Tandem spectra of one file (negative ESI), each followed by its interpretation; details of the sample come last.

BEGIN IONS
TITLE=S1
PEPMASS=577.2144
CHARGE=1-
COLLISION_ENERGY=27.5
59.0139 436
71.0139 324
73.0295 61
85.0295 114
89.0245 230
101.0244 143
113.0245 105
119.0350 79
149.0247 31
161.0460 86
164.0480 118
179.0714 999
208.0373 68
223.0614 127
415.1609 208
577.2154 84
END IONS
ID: Main product ions: 415.1609 C19H27O10-, 179.0714 C10H11O3-, 101.0244 C4H5O3-, 89.0245 C3H5O3-, 71.0139 C3H3O2-, 59.0139 C2H3O2-. The ion is C25H37O15-. (p = 0.97).

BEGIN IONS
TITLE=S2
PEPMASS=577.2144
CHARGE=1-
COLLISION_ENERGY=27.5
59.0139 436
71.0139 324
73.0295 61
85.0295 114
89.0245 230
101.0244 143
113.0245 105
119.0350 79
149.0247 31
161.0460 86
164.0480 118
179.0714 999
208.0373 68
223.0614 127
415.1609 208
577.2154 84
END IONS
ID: The ion is C25H37O15-. (p = 0.97).

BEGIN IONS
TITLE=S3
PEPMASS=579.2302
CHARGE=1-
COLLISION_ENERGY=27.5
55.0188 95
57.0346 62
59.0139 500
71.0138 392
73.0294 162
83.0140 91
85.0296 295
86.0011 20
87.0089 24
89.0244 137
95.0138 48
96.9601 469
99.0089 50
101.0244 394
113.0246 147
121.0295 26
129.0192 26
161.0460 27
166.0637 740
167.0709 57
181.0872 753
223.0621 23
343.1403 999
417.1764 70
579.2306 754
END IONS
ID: C25H39O15-; most likely C25H40O15 as [M-H]-. No structure assigned. (p = 0.99).
Chance of each structure for C25H40O15 [M-H]-: COc1cc(CCCOC2OC(CO)C(O)C(O)C2O)ccc1OC(CO)COC1OC(CO)C(O)C(O)C1O (in silico), p=0.15; none of these, p=0.85

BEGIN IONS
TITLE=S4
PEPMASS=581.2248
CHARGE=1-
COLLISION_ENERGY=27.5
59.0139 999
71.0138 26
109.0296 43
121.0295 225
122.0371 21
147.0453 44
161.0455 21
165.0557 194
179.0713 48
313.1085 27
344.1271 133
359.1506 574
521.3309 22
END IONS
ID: C28H37O13-; most likely C26H34O11 as [M+CH3COO]-. No structure assigned. (p = 0.87).

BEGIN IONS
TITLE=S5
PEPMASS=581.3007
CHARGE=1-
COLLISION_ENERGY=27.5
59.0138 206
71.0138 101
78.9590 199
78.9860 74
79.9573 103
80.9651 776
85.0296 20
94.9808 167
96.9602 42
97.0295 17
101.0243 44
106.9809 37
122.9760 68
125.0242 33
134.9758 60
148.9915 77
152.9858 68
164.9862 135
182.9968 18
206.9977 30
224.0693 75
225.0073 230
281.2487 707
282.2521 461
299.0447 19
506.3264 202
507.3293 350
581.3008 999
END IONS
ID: C27H49O11S-; most likely C27H50O11S as [M-H]-. No structure assigned. Likely class: Glycerolipids. (p = 0.93).

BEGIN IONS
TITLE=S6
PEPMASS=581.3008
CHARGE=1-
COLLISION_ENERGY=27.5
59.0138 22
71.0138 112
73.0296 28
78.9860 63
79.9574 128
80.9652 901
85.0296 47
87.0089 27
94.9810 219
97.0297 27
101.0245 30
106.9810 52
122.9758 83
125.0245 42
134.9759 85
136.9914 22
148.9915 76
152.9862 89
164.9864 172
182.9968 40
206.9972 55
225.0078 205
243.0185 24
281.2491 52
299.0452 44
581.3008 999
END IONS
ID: C27H49O11S-; most likely C27H50O11S as [M-H]-. No structure assigned. (p = 0.99).

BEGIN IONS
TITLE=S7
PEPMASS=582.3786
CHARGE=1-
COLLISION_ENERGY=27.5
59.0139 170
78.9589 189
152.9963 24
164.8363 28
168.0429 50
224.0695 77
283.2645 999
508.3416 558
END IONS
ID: C26H54NO7P, seen as [M+CH3COO]-: LPC 18:0. Belongs to lysophosphatidylcholine.

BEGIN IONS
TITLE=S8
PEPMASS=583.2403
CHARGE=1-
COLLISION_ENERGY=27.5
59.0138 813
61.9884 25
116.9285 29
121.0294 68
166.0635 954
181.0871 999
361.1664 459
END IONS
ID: Peaks explained: 361.1664 C20H25O6-, 181.0871 C10H13O3-, 121.0294 C7H5O2-, 59.0138 C2H3O2-. Best ion formula, uncertain: C28H39O13-. (p = 0.82).

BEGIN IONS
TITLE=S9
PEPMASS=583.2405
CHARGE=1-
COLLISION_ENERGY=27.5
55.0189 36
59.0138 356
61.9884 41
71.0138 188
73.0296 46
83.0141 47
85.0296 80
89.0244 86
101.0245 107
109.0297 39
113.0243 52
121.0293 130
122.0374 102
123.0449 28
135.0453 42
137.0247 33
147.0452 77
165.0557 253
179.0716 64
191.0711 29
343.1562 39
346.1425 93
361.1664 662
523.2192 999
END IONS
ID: Fragment formulas: 523.2192 C26H35O11-, 361.1664 C20H25O6-, 165.0557 C9H9O3-, 121.0293 C7H5O2-, 71.0138 C3H3O2-, 59.0138 C2H3O2-. The ion is C28H39O13-. (p = 1.00).

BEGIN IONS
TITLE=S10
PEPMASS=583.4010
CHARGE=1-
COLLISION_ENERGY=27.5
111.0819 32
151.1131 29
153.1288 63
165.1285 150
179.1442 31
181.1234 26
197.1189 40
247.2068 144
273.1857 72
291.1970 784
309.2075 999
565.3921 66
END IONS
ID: Peaks explained: 565.3921 C36H53O5-, 309.2075 C18H29O4-, 291.1970 C18H27O3-, 273.1857 C18H25O2-, 247.2068 C17H27O-, 165.1285 C11H17O-. Best ion formula, uncertain: C36H55O6-. (p = 0.58).

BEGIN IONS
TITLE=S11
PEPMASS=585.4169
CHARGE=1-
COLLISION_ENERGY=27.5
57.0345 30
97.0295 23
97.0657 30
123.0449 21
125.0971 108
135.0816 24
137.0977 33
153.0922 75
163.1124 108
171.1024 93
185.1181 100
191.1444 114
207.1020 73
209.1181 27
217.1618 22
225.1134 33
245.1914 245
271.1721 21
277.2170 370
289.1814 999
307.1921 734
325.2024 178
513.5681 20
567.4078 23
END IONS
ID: Fragment formulas: 307.1921 C18H27O4-, 289.1814 C18H25O3-, 277.2170 C18H29O2-. The ion is C36H57O6-. (p = 0.94).

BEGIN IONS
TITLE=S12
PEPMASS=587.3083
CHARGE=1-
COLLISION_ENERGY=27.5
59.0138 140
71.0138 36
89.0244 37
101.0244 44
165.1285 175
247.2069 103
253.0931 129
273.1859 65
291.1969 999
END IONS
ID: Peaks explained: 291.1969 C18H27O3-, 253.0931 C9H17O8-, 165.1285 C11H17O-, 59.0138 C2H3O2-. The ion is C29H47O12-. Likely class: Fatty Acyls. (p = 0.95).
Chance of each structure for C27H44O10 [M+CH3COO]-: CCC=CCC1C(=O)C=CC1CCCCCCCC(=O)OCC(O)COC1OC(CO)C(O)C(O)C1O, p=0.14; none of these, p=0.86

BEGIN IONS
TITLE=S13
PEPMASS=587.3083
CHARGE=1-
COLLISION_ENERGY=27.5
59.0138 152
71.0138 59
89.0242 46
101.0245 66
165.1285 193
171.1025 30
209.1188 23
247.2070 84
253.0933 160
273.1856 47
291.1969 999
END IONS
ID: Assigned ions: 291.1969 C18H27O3-, 253.0933 C9H17O8-, 165.1285 C11H17O-, 59.0138 C2H3O2-. The ion is C29H47O12-. Likely class: Fatty Acyls. (p = 0.95).
Chance of each structure for C27H44O10 [M+CH3COO]-: CCC=CCC1C(=O)C=CC1CCCCCCCC(=O)OCC(O)COC1OC(CO)C(O)C(O)C1O, p=0.14; none of these, p=0.86

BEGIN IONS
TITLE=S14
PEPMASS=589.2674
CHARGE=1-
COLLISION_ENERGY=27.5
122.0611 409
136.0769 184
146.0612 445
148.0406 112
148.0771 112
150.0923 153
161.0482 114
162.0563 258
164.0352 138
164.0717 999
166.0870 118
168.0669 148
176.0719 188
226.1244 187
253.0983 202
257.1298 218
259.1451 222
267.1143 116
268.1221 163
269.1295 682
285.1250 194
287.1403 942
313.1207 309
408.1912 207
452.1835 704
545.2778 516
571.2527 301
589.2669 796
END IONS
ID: C32H37N4O7-; most likely C32H38N4O7 as [M-H]-. No structure assigned. (p = 0.95).

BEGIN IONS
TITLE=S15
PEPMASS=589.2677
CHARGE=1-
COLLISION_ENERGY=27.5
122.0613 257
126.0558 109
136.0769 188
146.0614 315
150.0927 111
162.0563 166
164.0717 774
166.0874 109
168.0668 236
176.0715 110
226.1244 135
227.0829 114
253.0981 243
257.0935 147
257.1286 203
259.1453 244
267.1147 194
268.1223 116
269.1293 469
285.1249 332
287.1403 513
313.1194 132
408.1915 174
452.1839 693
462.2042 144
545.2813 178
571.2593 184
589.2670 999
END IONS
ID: C32H37N4O7-; most likely C32H38N4O7 as [M-H]-. No structure assigned. (p = 0.95).

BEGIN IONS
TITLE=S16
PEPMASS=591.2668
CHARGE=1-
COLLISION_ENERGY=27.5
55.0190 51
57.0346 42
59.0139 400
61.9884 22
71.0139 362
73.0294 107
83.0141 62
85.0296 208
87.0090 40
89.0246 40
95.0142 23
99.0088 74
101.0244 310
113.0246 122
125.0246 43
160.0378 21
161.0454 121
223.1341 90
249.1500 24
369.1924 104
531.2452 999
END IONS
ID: Fragments: 531.2452 C25H39O12-, 71.0139 C3H3O2-, 59.0139 C2H3O2-. The ion is C27H43O14-. (p = 1.00).

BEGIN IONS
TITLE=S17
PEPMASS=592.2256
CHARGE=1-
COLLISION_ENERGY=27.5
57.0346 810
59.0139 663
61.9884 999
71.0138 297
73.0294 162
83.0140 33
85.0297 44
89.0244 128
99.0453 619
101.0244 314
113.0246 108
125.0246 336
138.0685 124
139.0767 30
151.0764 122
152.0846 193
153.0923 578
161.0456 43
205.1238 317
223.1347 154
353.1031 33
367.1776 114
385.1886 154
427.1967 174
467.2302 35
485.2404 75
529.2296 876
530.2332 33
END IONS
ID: The ion is C25H38NO15-. (p = 0.96).

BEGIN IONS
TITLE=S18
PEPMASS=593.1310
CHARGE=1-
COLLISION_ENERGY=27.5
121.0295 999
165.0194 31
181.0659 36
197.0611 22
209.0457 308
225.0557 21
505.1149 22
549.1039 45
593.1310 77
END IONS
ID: C30H25O13-; most likely C30H26O13 as [M-H]-. No structure assigned. (p = 0.93).
Chance of each structure for C30H26O13 [M-H]-: O=C(O)c1ccc(C(=O)OCCOC(=O)c2ccc(C(=O)OCCOC(=O)c3ccc(C(=O)OCCO)cc3)cc2)cc1, p=0.29; none of these, p=0.71

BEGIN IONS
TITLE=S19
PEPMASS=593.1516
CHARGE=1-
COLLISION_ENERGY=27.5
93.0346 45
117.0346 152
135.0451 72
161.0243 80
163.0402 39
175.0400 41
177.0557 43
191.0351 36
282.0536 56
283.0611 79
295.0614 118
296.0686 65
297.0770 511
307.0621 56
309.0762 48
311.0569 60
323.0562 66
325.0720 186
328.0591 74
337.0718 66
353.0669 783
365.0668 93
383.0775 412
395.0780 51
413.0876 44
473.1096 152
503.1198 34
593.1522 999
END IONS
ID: C27H30O15, seen as [M-H]-. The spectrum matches Vicenin 2, O=c1cc(-c2ccc(O)cc2)oc2c(C3OC(CO)C(O)C(O)C3O)c(O)c(C3OC(CO)C(O)C(O)C3O)c(O)c12 (MSI level 2).

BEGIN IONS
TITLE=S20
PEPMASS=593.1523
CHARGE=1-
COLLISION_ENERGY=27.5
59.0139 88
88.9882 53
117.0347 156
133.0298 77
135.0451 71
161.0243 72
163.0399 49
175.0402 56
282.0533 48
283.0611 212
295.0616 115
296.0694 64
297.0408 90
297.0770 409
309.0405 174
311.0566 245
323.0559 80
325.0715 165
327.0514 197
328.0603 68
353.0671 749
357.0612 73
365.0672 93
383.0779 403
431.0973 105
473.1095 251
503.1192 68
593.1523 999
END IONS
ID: Fragment formulas: 473.1095 C23H21O11-, 383.0779 C20H15O8-, 353.0671 C19H13O7-, 311.0566 C17H11O6-, 297.0770 C17H13O5-, 283.0611 C16H11O5-. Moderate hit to Vicenin 2, O=c1cc(-c2ccc(O)cc2)oc2c(C3OC(CO)C(O)C(O)C3O)c(O)c(C3OC(CO)C(O)C(O)C3O)c(O)c12; C27H30O15 as [M-H]-. The formula is firmer than the structure. Belongs to Phenylpropanoids and polyketides > Flavonoids.

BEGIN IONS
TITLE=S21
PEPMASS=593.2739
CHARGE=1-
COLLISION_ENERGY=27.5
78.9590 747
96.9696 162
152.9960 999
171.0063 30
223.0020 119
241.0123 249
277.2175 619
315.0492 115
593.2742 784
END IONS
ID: Fragment formulas: 277.2175 C18H29O2-, 152.9960 C3H6O5P-, 78.9590 O3P-. Level 3: LPI 18:3 | C27H47O12P | [M-H]-.

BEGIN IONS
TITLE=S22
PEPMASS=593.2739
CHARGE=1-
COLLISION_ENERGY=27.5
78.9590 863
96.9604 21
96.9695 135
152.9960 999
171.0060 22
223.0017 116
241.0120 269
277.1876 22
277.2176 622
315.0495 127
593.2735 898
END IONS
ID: LPI 18:3, C27H47O12P, [M-H]-; lysophosphatidylinositol by its class-specific fragments.

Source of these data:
Study organism: Cycas revoluta
Instrument: Q Exactive
Data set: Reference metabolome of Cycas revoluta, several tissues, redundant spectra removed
